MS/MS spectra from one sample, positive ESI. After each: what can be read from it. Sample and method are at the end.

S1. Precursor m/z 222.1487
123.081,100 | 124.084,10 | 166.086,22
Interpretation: Composition C13H20NO2+; not identified further. Likely class: Benzene and substituted derivatives. RT 5.1 min.
Annotated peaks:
- 166.086 C9H12NO2+
- 123.081 C8H11O+

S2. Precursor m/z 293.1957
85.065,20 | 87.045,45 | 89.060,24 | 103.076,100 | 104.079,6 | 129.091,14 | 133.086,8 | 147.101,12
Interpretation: Composition C14H29O6+; not identified further. RT 3.0 min.
Annotated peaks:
- 147.101 C7H15O3+
- 129.091 C7H13O2+
- 103.076 C5H11O2+
- 89.060 C4H9O2+
- 87.045 C4H7O2+
- 85.065 C5H9O+

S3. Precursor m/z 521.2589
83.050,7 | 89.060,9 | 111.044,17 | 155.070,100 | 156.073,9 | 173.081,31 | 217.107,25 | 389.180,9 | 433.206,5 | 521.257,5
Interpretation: Composition C24H41O12+; not identified further. Likely class: Carboxylic acids and derivatives. RT 4.2 min.
Annotated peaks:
- 521.257 C24H41O12+ (precursor)
- 433.206 C20H33O10+
- 389.180 C18H29O9+
- 217.107 C10H17O5+
- 173.081 C8H13O4+
- 111.044 C6H7O2+
- 89.060 C4H9O2+
- 83.050 C5H7O+

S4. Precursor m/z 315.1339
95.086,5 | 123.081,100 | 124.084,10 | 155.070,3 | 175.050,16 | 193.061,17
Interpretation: Best ion formula, uncertain: C17H19N2O4+. RT 6.1 min.
Annotated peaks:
- 193.061 C9H9N2O3+
- 175.050 C9H7N2O2+
- 123.081 C8H11O+
- 95.086 C7H11+

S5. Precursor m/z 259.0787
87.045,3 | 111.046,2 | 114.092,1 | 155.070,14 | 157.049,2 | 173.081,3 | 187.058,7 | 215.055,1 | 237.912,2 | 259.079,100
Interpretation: Composition C9H16NaO7+; not identified further. Another ion of the same compound would help confirm this. RT 1.0 min.
Annotated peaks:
- 259.079 C9H16NaO7+ (precursor)
- 187.058 C6H12NaO5+
- 173.081 C8H13O4+
- 157.049 C7H9O4+

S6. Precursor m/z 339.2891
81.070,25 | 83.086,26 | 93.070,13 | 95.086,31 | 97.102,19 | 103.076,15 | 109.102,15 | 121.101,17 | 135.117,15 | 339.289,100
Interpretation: Ion C21H39O3+, likely [M+H-H2O]+ of C21H40O4; structure open. Likely class: Glycerolipids. RT 6.0 min.
Annotated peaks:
- 339.289 C21H39O3+ (precursor)
- 135.117 C10H15+
- 121.101 C9H13+
- 109.102 C8H13+
- 103.076 C5H11O2+
- 97.102 C7H13+
- 95.086 C7H11+
- 93.070 C7H9+
- 83.086 C6H11+
- 81.070 C6H9+

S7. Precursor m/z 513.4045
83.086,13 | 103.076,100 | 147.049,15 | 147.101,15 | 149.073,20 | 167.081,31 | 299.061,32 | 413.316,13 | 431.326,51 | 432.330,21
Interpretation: Composition C32H53N2O3+; not identified further. Another ion of the same compound would help confirm this. RT 8.6 min.
Annotated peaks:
- 431.326 C26H43N2O3+
- 413.316 C26H41N2O2+
- 167.081 C8H11N2O2+
- 147.101 C7H15O3+
- 103.076 C5H11O2+
- 83.086 C6H11+

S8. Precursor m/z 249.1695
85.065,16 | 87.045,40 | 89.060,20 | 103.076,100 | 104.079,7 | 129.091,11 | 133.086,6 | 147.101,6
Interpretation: Ion C12H25O5+, likely [M+H]+ of C12H24O5; structure open. RT 2.8 min.
Annotated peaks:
- 147.101 C7H15O3+
- 129.091 C7H13O2+
- 103.076 C5H11O2+
- 89.060 C4H9O2+
- 87.045 C4H7O2+
- 85.065 C5H9O+

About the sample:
Organism or sample type: Homo sapiens
MS platform: Q Exactive
Study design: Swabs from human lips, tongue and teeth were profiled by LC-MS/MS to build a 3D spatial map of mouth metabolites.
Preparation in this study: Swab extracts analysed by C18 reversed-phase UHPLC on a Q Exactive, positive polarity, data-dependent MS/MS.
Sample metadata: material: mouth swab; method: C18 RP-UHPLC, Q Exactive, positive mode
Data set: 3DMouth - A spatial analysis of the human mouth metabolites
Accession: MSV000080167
